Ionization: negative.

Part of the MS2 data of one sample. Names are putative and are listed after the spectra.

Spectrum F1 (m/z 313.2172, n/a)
313.2173 [10000] precursor / 311.2015 [2498] / 269.1542 [136] C18H21O2- / 245.1542 [2847] C16H21O2- / 230.1297 [190] / 229.1234 [336] C15H17O2- / 218.0318 [222] / 205.1225 [102] / 203.1086 [146] C13H15O2- / 191.1076 [187] C12H15O2- / 183.0127 [164] / 179.1076 [1931] C11H15O2- / 175.1112 [140] / 173.0977 [702] C12H13O- / 158.0736 [133] / 137.0970 [382] C9H13O- / 135.1171 [181] / 107.0499 [770] C7H7O-
Spectrum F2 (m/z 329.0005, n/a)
329.0005 [6577] precursor / 287.0072 [3901] / 285.0103 [10000] C11H10ClN2O3S- / 249.0350 [271] / 206.9807 [3774] / 206.0365 [994] / 205.9875 [851] / 204.9837 [9575] C6H6ClN2O2S- / 185.0703 [268] / 144.0454 [746] C9H6NO- / 128.0085 [524] / 126.0108 [1882] / 121.0404 [512] C6H5N2O- / 77.9650 [2211]
Spectrum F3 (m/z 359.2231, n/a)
313.2172 [10000] C21H29O2- / 311.2001 [289] / 245.1544 [857] C16H21O2- / 191.1072 [624] C12H15O2- / 179.1077 [355]
Spectrum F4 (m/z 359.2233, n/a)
339.2000 [298] / 313.2173 [10000] C21H29O2- / 311.2015 [2498] C21H27O2- / 245.1542 [2847] C16H21O2- / 218.0318 [222] / 179.1076 [1931] C11H15O2- / 173.0977 [702] C12H13O- / 137.0970 [382] / 107.0499 [770] C7H7O-
Spectrum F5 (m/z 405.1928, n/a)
405.1929 [1494] precursor / 359.1857 [397] C21H27O5- / 341.1738 [282] / 329.1755 [10000] C20H25O4- from *C(=O)C1(O)CCC2C3CCC4=CC(=O)C=CC4(C)C3C(O)CC21C / 313.1445 [966] C19H21O4- / 311.1643 [289] C20H23O3- / 295.1334 [2705] C19H19O3- / 280.1102 [2671] / 267.1406 [247] C18H19O2- / 187.0767 [1553] C12H11O2- / 172.0533 [859] / 159.0446 [421] C10H7O2- / 125.0602 [1098] C7H9O2- / 121.0648 [284]
Spectrum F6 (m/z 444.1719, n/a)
444.1713 [7554] precursor / 341.0679 [234] / 326.0659 [518] / 319.0870 [10000] C14H15N4O3S- / 278.0616 [343] / 236.0139 [297] / 182.0284 [249] / 171.0307 [695] / 170.0280 [8306] C7H8NO2S- / 78.9727 [606]
Spectrum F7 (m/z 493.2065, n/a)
473.1990 [1625] C26H30FO7- / 393.1602 [274] / 375.1414 [10000] / 359.1111 [670] / 355.1351 [2942] / 340.1118 [542] / 321.0948 [380] / 306.0708 [414] / 263.1078 [364] C18H15O2- / 187.0403 [531] C11H7O3-
Spectrum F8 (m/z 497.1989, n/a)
497.2012 [10000] precursor / 445.2518 [232] / 431.1872 [6841] / 395.1438 [251] / 393.1545 [1259] / 387.1498 [510] / 375.1407 [568] / 373.1450 [1329] / 355.1376 [4744] C18H21F2O5- / 349.2022 [215] / 340.1092 [657] / 339.1565 [220] / 299.1587 [186] / 279.1423 [323] / 267.1098 [711] / 263.1071 [651] / 187.0403 [706] C11H7O3- / 123.0459 [349] / 121.0652 [191]
Spectrum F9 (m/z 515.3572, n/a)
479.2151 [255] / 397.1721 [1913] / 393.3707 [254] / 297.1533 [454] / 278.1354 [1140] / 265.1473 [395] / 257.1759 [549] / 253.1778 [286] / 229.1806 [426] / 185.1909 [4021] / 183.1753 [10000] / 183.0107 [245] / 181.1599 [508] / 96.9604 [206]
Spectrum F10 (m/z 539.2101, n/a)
539.2102 [9648] precursor / 529.1824 [357] / 493.2064 [205] C26H31F2O7- / 473.1991 [1633] / 393.1606 [269] / 375.1412 [10000] / 359.1100 [687] C20H17F2O4- / 355.1355 [3057] / 340.1116 [528] / 339.1042 [215] C17H17F2O5- / 321.0947 [369] C17H15F2O4- / 319.1337 [353] / 319.0991 [202] / 306.0704 [400] / 263.1081 [355] / 187.0396 [492] C11H7O3-
Spectrum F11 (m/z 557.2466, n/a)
557.2468 [9678] precursor / 555.2265 [306] / 521.2254 [203] / 479.2150 [700] C31H28FN2O2- / 453.2005 [4353] / 397.1734 [10000] C26H22FN2O- / 395.1546 [392] / 278.1359 [3525] C19H17FN- / 85.0292 [1115] C4H5O2-
Spectrum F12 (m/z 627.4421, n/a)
339.2000 [298] / 313.2173 [10000] C21H29O2- / 311.2015 [2498] C21H27O2- / 245.1542 [2847] C16H21O2- / 229.1234 [336] / 218.0318 [222] / 179.1076 [1931] C11H15O2- / 173.0977 [702] C12H13O- / 137.0970 [382] / 107.0499 [770] C7H7O-
Spectrum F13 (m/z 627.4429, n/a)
313.2172 [10000] C21H29O2- / 311.2001 [289] / 245.1544 [857] C16H21O2- / 191.1072 [624] C12H15O2- / 179.1077 [355]

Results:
F1 (313.2172): C21H29O2-; most likely C21H30O2 as [M-H]-. No structure assigned. Likely class: Prenol lipids.
Structure candidates for C21H30O2 [M-H]-, most likely first: 9% delta6-Cbd, C=C(C)C1CC=C(C)CC1c1c(O)cc(CCCCC)cc1O; 7% exo-THC, C=C1CCC2C(C1)c1c(O)cc(CCCCC)cc1OC2(C)C; 3% C=C(C)C1CC=C(C)C(c2c(O)cc(CCCCC)cc2O)C1; 81% something else
F2 (329.0005): C12H10ClN2O5S-; most likely C12H11ClN2O5S as [M-H]-. No structure assigned. Likely class: Benzene and substituted derivatives. Confidence 1.00.
F3 (359.2231): The ion is C22H31O4-. Confidence 1.00.
F4 (359.2233): The ion is C22H31O4-.
F5 (405.1928): Level 2: prednisolone | C21H28O5 | [M+HCOO]- | C(=O)(CO)C1(O)CCC2C3CCC4=CC(=O)C=CC4(C)C3C(O)CC21C. Belongs to Lipids and lipid-like molecules > Steroids and steroid derivatives.
F6 (444.1719): C21H26N5O4S-; most likely C21H27N5O4S as [M-H]-. No structure assigned.
F7 (493.2065): [M-H]- of C26H32F2O7. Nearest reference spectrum fluocinonide, CC(=O)OCC(=O)C12OC(C)(C)OC1CC1C3CC(F)C4=CC(=O)C=CC4(C)C3(F)C(O)CC12C; the fit is partial, so an isomer is as likely.
F8 (497.1989): [M+HCOO]- of Fluocinolone acetonide (C24H30F2O6); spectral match. CC1(C)OC2CC3C4CC(F)C5=CC(=O)C=CC5(C)C4(F)C(O)CC3(C)C2(C(=O)CO)O1
F9 (515.3572): Unknown.
F10 (539.2101): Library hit: fluocinonide; C26H32F2O7; [M+HCOO]-; CC(=O)OCC(=O)C12OC(C)(C)OC1CC1C3CC(F)C4=CC(=O)C=CC4(C)C3(F)C(O)CC12C.
F11 (557.2466): C33H34FN2O5-; most likely C33H35FN2O5 as [M-H]-. No structure assigned. Likely class: Pyrroles.
F12 (627.4421): The ion is C42H59O4-. Confidence 0.99.
F13 (627.4429): The ion is C42H59O4-.
